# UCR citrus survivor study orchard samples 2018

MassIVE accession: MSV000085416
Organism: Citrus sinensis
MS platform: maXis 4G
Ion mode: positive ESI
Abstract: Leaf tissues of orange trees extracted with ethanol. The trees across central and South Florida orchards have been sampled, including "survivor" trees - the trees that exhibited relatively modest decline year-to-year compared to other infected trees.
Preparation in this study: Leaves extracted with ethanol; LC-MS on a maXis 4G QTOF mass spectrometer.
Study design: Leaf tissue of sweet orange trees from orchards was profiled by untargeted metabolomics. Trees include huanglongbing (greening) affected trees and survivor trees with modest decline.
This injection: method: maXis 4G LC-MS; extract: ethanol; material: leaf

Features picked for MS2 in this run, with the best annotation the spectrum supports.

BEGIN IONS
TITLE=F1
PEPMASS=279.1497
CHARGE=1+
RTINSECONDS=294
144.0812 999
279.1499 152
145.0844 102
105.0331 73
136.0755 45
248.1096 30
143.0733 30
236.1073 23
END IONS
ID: The ion is C18H19N2O+.
Annotated peaks: 105.0331 = C7H5O+ (C11H14N2 lost); 136.0755 = C8H10NO+ (C10H9N lost); 144.0812 = C10H10N+ (C8H9NO lost); 279.1499 = precursor

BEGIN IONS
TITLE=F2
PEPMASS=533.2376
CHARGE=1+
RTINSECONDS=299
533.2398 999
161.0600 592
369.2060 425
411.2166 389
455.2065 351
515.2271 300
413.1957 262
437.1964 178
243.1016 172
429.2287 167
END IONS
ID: Likely formula C28H36O10 ([M+H]+, ion C28H37O10+).
Chance of each structure for C28H36O10 [M+H]+: Nomilinic acid, CC(=O)OC(CC(=O)O)C1(C)C(C(C)(C)O)CC(=O)C2(C)C1CCC1(C)C(c3ccoc3)OC(=O)C3OC312, p=0.28; CC(=O)OC(C)(C)C1C(=O)CC2(C)C(CCC3(C)C(c4ccoc4)OC(=O)C4OC432)C1(C)C(O)CC(=O)O, p=0.07; none of these, p=0.65
Annotated peaks: 161.0600 = C10H9O2+; 243.1016 = C15H15O3+; 369.2060 = C23H29O4+ (C5H8O6 lost); 411.2166 = C25H31O5+ (C3H6O5 lost); 413.1957 = C24H29O6+ (C4H8O4 lost); 429.2287 = C25H33O6+ (C3H4O4 lost); 437.1964 = C26H29O6+ (C2H8O4 lost); 455.2065 = C26H31O7+ (C2H6O3 lost); 515.2271 = C28H35O9+ (H2O lost); 533.2398 = precursor

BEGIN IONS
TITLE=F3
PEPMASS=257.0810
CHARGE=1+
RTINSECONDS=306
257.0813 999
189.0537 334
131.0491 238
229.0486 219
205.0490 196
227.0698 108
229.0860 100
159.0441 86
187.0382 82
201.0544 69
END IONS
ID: The ion is C15H13O4+. Likely class: Coumarins and derivatives.
Annotated peaks: 131.0491 = C9H7O+ (C6H6O3 lost); 159.0441 = C10H7O2+ (C5H6O2 lost); 187.0382 = C11H7O3+ (C4H6O lost); 189.0537 = C11H9O3+ (C4H4O lost); 201.0544 = C12H9O3+ (C3H4O lost); 205.0490 = C11H9O4+ (C4H4 lost); 227.0698 = C14H11O3+ (CH2O lost); 229.0486 = C13H9O4+ (C2H4 lost); 229.0860 = C14H13O3+ (CO lost); 257.0813 = precursor

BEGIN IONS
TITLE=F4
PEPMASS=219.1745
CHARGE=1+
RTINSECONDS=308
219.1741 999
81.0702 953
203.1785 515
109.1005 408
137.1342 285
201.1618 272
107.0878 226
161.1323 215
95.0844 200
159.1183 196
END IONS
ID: The ion is C15H23O+.
Chance of each structure: Capsidiol, C=C(C)C1CC=C2C(O)CC(O)C(C)C2(C)C1 as [M+H-H2O]+, p=0.24; C=C(C)C1CC=C(C)C(CC=C(C)C=O)C1 as [M+H]+, p=0.05; C=C(C)C1CC(=O)C2(C)CCC=C(C)C2C1 as [M+H]+, p=0.03; none of these, p=0.68
Annotated peaks: 81.0702 = C6H9+ (C9H14O lost); 109.1005 = C8H13+ (C7H10O lost); 161.1323 = C12H17+ (C3H6O lost); 219.1741 = precursor

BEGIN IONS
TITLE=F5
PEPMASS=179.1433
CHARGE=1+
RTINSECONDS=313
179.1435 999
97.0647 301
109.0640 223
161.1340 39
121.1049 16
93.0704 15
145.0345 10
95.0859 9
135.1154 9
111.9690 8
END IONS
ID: The ion is C12H19O+. This ion alone may not settle the call.
Annotated peaks: 93.0704 = C7H9+ (C5H10O lost); 97.0647 = C6H9O+ (C6H10 lost); 109.0640 = C7H9O+ (C5H10 lost); 179.1435 = precursor

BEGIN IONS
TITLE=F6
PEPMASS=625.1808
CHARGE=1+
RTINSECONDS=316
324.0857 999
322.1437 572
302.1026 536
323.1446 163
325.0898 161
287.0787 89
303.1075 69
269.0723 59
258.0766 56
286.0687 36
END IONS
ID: The ion is C32H30N2NaO10+.
Annotated peaks: 258.0766 = C14H12NO4+; 287.0787 = C16H12N2NaO2+; 302.1026 = C16H16NO5+; 322.1437 = C20H20NO3+

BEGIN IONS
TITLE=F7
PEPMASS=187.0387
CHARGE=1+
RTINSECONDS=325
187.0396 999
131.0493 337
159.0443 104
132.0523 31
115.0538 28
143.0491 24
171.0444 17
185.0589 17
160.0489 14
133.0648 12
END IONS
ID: The ion is C11H7O3+.
Annotated peaks: 115.0538 = C9H7+ (C2O3 lost); 131.0493 = C9H7O+ (C2O2 lost); 143.0491 = C10H7O+ (CO2 lost); 159.0443 = C10H7O2+ (CO lost); 187.0396 = precursor

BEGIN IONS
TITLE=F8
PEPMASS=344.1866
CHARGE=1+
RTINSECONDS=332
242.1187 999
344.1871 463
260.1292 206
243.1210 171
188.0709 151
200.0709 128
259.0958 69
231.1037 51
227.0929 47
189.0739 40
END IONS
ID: The ion is C20H26NO4+. Likely class: Quinolines and derivatives.
Annotated peaks: 188.0709 = C11H10NO2+ (C9H16O2 lost); 200.0709 = C12H10NO2+ (C8H16O2 lost); 242.1187 = C15H16NO2+ (C5H10O2 lost); 259.0958 = C15H15O4+ (C5H11N lost); 260.1292 = C15H18NO3+ (C5H8O lost); 344.1871 = precursor

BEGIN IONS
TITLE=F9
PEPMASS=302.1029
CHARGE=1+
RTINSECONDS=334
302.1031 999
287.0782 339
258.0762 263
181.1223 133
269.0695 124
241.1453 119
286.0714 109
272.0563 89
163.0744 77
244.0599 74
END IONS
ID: Likely formula C16H15NO5 ([M+H]+, ion C16H16NO5+). Likely class: Quinolines and derivatives.
Annotated peaks: 163.0744 = C10H11O2+ (C6H5NO3 lost); 244.0599 = C13H10NO4+ (C3H6O lost); 258.0762 = C14H12NO4+ (C2H4O lost); 269.0695 = C15H11NO4+•; 272.0563 = C14H10NO5+ (C2H6 lost); 286.0714 = C15H12NO5+ (CH4 lost); 287.0782 = C15H13NO5+•; 302.1031 = precursor

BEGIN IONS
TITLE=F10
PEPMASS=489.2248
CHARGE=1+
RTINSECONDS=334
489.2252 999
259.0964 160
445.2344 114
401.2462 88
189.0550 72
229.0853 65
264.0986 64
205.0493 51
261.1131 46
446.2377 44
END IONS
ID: Likely formula C28H34O6 ([M+Na]+, ion C28H34NaO6+).
Annotated peaks: 189.0550 = C11H9O3+; 205.0493 = C11H9O4+; 229.0853 = C14H13O3+; 259.0964 = C15H15O4+; 261.1131 = C15H17O4+; 264.0986 = C14H16O5+•; 445.2344 = C27H34NaO4+ (CO2 lost); 489.2252 = precursor

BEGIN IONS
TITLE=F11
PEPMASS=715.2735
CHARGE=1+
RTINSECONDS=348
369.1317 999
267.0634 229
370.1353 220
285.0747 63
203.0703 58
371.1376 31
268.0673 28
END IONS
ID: The ion is C38H44NaO12+. Likely class: Coumarins and derivatives.
Annotated peaks: 203.0703 = C12H11O3+; 267.0634 = C14H12NaO4+

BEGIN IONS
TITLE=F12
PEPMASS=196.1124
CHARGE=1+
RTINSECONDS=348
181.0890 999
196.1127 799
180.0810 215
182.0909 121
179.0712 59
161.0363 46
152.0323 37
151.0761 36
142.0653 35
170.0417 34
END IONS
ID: Likely formula C14H13N ([M+H]+, ion C14H14N+).
Annotated peaks: 180.0810 = C13H10N+ (CH4 lost); 181.0890 = C13H11N+•; 196.1127 = precursor

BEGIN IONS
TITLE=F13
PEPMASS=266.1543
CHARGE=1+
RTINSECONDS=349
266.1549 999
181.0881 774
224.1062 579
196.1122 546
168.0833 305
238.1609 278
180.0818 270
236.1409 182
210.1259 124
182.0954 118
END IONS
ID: The ion is C18H20NO+.
Annotated peaks: 180.0818 = C13H10N+ (C5H10O lost); 181.0881 = C13H11N+•; 182.0954 = C13H12N+ (C5H8O lost); 196.1122 = C14H14N+ (C4H6O lost); 224.1062 = C15H14NO+ (C3H6 lost); 266.1549 = precursor

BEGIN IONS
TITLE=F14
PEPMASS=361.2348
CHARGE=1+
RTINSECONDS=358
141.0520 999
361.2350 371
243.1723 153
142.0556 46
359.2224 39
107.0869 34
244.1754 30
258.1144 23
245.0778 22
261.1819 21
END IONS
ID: Likely formula C20H34O4 ([M+Na]+, ion C20H34NaO4+).
Annotated peaks: 141.0520 = C5H10NaO3+; 243.1723 = C15H24NaO+ (C5H10O3 lost); 361.2350 = precursor

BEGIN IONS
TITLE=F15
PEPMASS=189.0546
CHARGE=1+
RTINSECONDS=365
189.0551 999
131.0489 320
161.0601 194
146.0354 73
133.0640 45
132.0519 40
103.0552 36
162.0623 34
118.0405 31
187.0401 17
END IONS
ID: The ion is C11H9O3+.
Annotated peaks: 103.0552 = C8H7+ (C3H2O3 lost); 131.0489 = C9H7O+ (C2H2O2 lost); 133.0640 = C9H9O+ (C2O2 lost); 146.0354 = C9H6O2+•; 161.0601 = C10H9O2+ (CO lost); 189.0551 = precursor

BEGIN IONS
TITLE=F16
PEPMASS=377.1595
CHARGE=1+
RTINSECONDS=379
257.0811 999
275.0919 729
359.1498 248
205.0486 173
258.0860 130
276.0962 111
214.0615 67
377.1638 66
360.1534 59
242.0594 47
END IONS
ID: Likely formula C20H24O7 ([M+H]+, ion C20H25O7+).
Annotated peaks: 205.0486 = C11H9O4+ (C9H16O3 lost); 257.0811 = C15H13O4+ (C5H12O3 lost); 275.0919 = C15H15O5+ (C5H10O2 lost); 359.1498 = C20H23O6+ (H2O lost); 377.1638 = precursor

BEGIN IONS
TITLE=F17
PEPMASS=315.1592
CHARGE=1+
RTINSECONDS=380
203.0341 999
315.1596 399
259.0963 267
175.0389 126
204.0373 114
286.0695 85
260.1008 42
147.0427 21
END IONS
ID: Likely formula C19H22O4 ([M+H]+, ion C19H23O4+).
Chance of each structure for C19H22O4 [M+H]+: Eriosemation, CC(C)=CCc1c(O)c(CC=C(C)C)c2occc(=O)c2c1O, p=0.23; none of these, p=0.77
Annotated peaks: 175.0389 = C10H7O3+ (C9H16O lost); 203.0341 = C11H7O4+ (C8H16 lost); 259.0963 = C15H15O4+ (C4H8 lost); 315.1596 = precursor

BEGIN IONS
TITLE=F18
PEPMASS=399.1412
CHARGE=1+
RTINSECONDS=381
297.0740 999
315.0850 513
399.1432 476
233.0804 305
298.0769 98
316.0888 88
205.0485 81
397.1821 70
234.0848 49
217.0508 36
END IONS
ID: Likely formula C20H24O7 ([M+Na]+, ion C20H24NaO7+). Likely class: Coumarins and derivatives.
Annotated peaks: 205.0485 = C11H9O4+ (C9H15NaO3 lost); 233.0804 = C13H13O4+ (C7H11NaO3 lost); 297.0740 = C15H14NaO5+ (C5H10O2 lost); 399.1432 = precursor

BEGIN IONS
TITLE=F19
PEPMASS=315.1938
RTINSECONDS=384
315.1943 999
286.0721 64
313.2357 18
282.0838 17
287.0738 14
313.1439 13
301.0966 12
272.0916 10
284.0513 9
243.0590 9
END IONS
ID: No confident match or formula.

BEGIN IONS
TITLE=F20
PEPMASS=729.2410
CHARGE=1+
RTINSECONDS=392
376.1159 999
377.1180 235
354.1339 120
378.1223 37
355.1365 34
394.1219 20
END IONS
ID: The ion is C40H38N2NaO10+.
Annotated peaks: 354.1339 = C20H20NO5+
